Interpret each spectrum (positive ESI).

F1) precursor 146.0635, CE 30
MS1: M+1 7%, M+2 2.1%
{55.0545, 50} C4H7+ loss of C2H5NOS; {61.0109, 50} C2H5S+ loss of C4H7NO; {65.0058, 10} CH5OS+ loss of C5H7N; {69.8787, 5}; {75.0263, 7} C3H7S+ loss of C3H5NO; {81.0337, 7} C5H5O+ loss of CH7NS; {82.0651, 49} C5H8N+ loss of CH4OS; {84.0445, 6} C4H6NO+ loss of C2H6S; {87.0263, 31} C4H7S+ loss of C2H5NO; {98.0601, 25} C5H8NO+ loss of CH4S; {101.0420, 32} C5H9S+ loss of CH3NO; {102.0555, 7}; {118.0652, 24}; {125.1181, 6}; {128.0709, 7}; {129.0366, 9} C6H9OS+ loss of NH3; {146.0621, 100} C6H12NOS+ (precursor)
Interpretation: The ion is C6H12NOS+. Likely class: Sulfoxides. Confidence 1.00. RT = 64 s

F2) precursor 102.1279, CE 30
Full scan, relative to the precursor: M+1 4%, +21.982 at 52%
{56.0500, 2}; {58.0655, 8} C3H8N+ loss of C3H8; {72.0810, 4} C4H10N+ loss of C2H6; {74.0966, 20} C4H12N+ loss of C2H4; {102.1279, 100} C6H16N+ (precursor)
Interpretation: Likely formula C6H15N ([M+H]+, ion C6H16N+). Confidence 0.92. RT = 67 s.
Candidates for C6H15N [M+H]+, with the chance of each: Triethylamine, CCN(CC)CC: 0.45 | none of these: 0.55

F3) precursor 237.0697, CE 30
{59.0495, 15} C3H7O+; {59.9905, 22} CH2NS+; {87.0441, 74} C4H7O2+; {118.0653, 80} C8H8N+; {136.0213, 15} C7H6NS+; {145.0522, 14} C9H7NO+•; {145.0761, 26} C9H9N2+ loss of C2H4O2S; {146.0603, 100} C9H8NO+ loss of C2H5NOS; {146.0830, 29} C9H10N2+•; {160.0209, 15} C9H6NS+ loss of C2H7NO2; {160.0758, 15} C10H10NO+ loss of CH3NOS; {177.0483, 25} C9H9N2S+ loss of C2H4O2; {188.0166, 67} C10H6NOS+ loss of CH7NO; {189.0247, 29} C10H7NOS+•; {192.0480, 9} C10H10NOS+ loss of CH3NO; {194.0970, 18}; {205.0434, 50} C10H9N2OS+ loss of CH4O; {206.0511, 46} C10H10N2OS+•
Interpretation: Likely formula C11H12N2O2S ([M+H]+, ion C11H13N2O2S+). Confidence 0.93. RT = 66 s

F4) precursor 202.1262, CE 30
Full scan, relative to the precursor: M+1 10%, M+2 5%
{55.0546, 1}; {56.0498, 1}; {58.0654, 2}; {65.0058, 9}; {67.0544, 2}; {72.0809, 1}; {79.0543, 4} C6H7+; {81.0700, 4} C6H9+; {82.0653, 6} C5H8N+ (piece *CCCCC#N); {84.0808, 1}; {93.0701, 16} C7H9+; {95.0856, 5} C7H11+; {96.0810, 6} C6H10N+ (piece *CCCCCC#N); {97.1012, 2}; {110.0963, 1}; {121.1013, 8} C9H13+ loss of CH7NOS; {138.1279, 39} C9H16N+ (piece *CCCCCCCCC#N); {202.1263, 100} C10H20NOS+ (precursor)
Interpretation: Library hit: 9-methanesulfinylnonanenitrile; C10H19NOS; [M+H]+; CS(=O)CCCCCCCCC#N. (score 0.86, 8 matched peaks). RT = 67 s

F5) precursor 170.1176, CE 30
{55.0546, 33} C4H7+; {67.0545, 20} C5H7+; {79.0543, 28} C6H7+ loss of C3H9NO2; {81.0702, 14} C6H9+ loss of C3H7NO2; {83.0856, 62} C6H11+ loss of C3H5NO2; {86.0602, 11} C4H8NO+ loss of C5H8O; {93.0700, 19} C7H9+ loss of C2H7NO2; {97.1013, 100} C7H13+ loss of C2H3NO2; {100.0756, 7} C5H10NO+ loss of C4H6O; {100.1121, 12} C6H14N+ loss of C3H2O2; {107.0856, 82} C8H11+ loss of CH5NO2; {109.1012, 12} C8H13+ loss of CH3NO2; {124.1122, 43} C8H14N+ loss of CH2O2; {125.0962, 96} C8H13O+ loss of CH3NO; {135.0805, 44} C9H11O+ loss of H2O + NH3; {142.1228, 47} C8H16NO+ loss of CO; {153.0909, 23} C9H13O2+ loss of NH3; {170.1174, 99} C9H16NO2+ (precursor)
Interpretation: The ion is C9H16NO2+. Confidence 1.00. RT = 66 s

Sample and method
Organism or sample type: Arabidopsis thaliana
Instrument: Thermo Q Exactive HF hybrid Orbitrap
Sample: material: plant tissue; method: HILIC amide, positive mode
Title: Arabidopsis Nit1 knockout metabolomics
Accession: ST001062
